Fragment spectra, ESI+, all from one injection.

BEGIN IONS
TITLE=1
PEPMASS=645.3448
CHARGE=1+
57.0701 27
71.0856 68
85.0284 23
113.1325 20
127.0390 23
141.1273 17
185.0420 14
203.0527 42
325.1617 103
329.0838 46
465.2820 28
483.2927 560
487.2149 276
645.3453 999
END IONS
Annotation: C30H54NaO13+; most likely C30H54O13 as [M+Na]+. No structure assigned. Likely class: Saccharolipids. Confidence 0.99. Retention 1185 s.
Fragment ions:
m/z 645.3453 precursor
m/z 487.2149 C21H36NaO11+
m/z 483.2927 C24H44NaO8+
m/z 465.2820 C24H42NaO7+
m/z 329.0838 C12H18NaO9+
m/z 325.1617 C15H26NaO6+
m/z 203.0527 C6H12NaO6+
m/z 127.0390 C6H7O3+
m/z 85.0284 C4H5O2+
m/z 71.0856 C5H11+
m/z 57.0701 C4H9+

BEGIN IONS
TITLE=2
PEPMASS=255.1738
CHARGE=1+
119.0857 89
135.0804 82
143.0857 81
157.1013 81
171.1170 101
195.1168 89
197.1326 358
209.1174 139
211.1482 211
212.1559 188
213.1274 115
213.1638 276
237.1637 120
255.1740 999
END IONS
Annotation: Composition C18H23O+; not identified further. Confidence 0.95. Retention 1065 s.
Fragment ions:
m/z 255.1740 precursor
m/z 237.1637 C18H21+ (loss of H2O)
m/z 213.1638 C16H21+ (loss of C2H2O)
m/z 213.1274 C15H17O+ (loss of C3H6)
m/z 212.1559 C16H20+•
m/z 211.1482 C16H19+ (loss of C2H4O)
m/z 197.1326 C15H17+ (loss of C3H6O)
m/z 195.1168 C15H15+ (loss of C3H8O)
m/z 171.1170 C13H15+ (loss of C5H8O)
m/z 157.1013 C12H13+ (loss of C6H10O)
m/z 143.0857 C11H11+
m/z 135.0804 C9H11O+
m/z 119.0857 C9H11+

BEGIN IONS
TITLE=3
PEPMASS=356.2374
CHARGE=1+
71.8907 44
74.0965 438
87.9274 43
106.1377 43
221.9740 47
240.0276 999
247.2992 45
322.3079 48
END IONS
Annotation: Unassigned. Retention 1175 s.

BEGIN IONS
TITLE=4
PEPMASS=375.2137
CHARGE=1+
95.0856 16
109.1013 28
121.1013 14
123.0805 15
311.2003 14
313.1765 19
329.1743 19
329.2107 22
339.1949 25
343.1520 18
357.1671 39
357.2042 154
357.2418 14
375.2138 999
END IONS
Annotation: C20H32NaO5+; most likely C20H32O5 as [M+Na]+. No structure assigned. Confidence 0.97. Retention 1048 s.
Fragment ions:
m/z 375.2138 precursor
m/z 357.2042 C20H30NaO4+ (loss of H2O)
m/z 313.1765 C18H26NaO3+ (loss of C2H6O2)
m/z 123.0805 C8H11O+
m/z 121.1013 C9H13+
m/z 109.1013 C8H13+
m/z 95.0856 C7H11+

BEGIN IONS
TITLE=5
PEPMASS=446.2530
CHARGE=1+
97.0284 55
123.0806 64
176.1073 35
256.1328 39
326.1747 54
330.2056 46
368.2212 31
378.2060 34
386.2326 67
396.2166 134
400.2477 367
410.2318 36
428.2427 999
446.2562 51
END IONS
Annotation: C25H36NO6+; most likely C25H35NO6 as [M+H]+. No structure assigned. Confidence 0.72. Retention 1088 s.
Fragment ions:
m/z 446.2562 precursor
m/z 428.2427 C25H34NO5+ (loss of H2O)
m/z 400.2477 C24H34NO4+ (loss of CH2O2)
m/z 396.2166 C24H30NO4+ (loss of CH6O2)
m/z 386.2326 C23H32NO4+ (loss of C2H4O2)
m/z 330.2056 C20H28NO3+
m/z 326.1747 C20H24NO3+
m/z 123.0806 C8H11O+
m/z 97.0284 C5H5O2+

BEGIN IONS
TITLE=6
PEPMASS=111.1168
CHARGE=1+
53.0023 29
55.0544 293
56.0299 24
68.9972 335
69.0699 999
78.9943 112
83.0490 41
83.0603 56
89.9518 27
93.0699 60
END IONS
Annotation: Composition C8H15+; not identified further. Confidence 1.00. Retention 1185 s.
Fragment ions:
m/z 69.0699 C5H9+ (loss of C3H6)
m/z 55.0544 C4H7+ (loss of C4H8)
Structure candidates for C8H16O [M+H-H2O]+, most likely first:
25% Octanal, CCCCCCCC=O
7% 2-Octanone, CCCCCCC(C)=O
4% 1-Octen-3-ol, C=CC(O)CCCCC
64% something else

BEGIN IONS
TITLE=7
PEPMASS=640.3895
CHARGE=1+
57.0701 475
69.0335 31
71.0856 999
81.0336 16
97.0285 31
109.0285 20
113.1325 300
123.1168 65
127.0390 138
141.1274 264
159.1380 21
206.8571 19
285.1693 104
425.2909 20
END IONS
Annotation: C30H58NO13+; most likely C30H54O13 as [M+NH4]+. No structure assigned. Likely class: Saccharolipids. Confidence 0.95. Retention 1186 s.
Fragment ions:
m/z 285.1693 C15H25O5+
m/z 141.1274 C9H17O+
m/z 127.0390 C6H7O3+
m/z 123.1168 C9H15+
m/z 113.1325 C8H17+
m/z 71.0856 C5H11+
m/z 57.0701 C4H9+

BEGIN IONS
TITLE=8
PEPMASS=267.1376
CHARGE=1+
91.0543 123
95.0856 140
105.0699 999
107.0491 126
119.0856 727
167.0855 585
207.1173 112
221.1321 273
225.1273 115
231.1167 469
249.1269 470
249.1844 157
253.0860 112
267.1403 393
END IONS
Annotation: Tentative composition C18H19O2+. Confidence 0.64. Retention 1094 s.
Fragment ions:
m/z 267.1403 precursor
m/z 249.1269 C18H17O+ (loss of H2O)
m/z 231.1167 C18H15+ (loss of 2 H2O)
m/z 225.1273 C16H17O+ (loss of C2H2O)
m/z 221.1321 C17H17+ (loss of CH2O2)
m/z 207.1173 C16H15+ (loss of C2H4O2)
m/z 167.0855 C13H11+
m/z 119.0856 C9H11+
m/z 107.0491 C7H7O+
m/z 105.0699 C8H9+
m/z 95.0856 C7H11+
m/z 91.0543 C7H7+

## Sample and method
MS platform: Q Exactive HF
Preparation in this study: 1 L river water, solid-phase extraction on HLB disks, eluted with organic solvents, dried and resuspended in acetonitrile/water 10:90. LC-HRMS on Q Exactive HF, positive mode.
Setting: river, Luxembourg monitoring
Material: river surface water
Extract: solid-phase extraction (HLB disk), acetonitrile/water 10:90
Method: LC-HRMS Q Exactive HF, positive mode
Data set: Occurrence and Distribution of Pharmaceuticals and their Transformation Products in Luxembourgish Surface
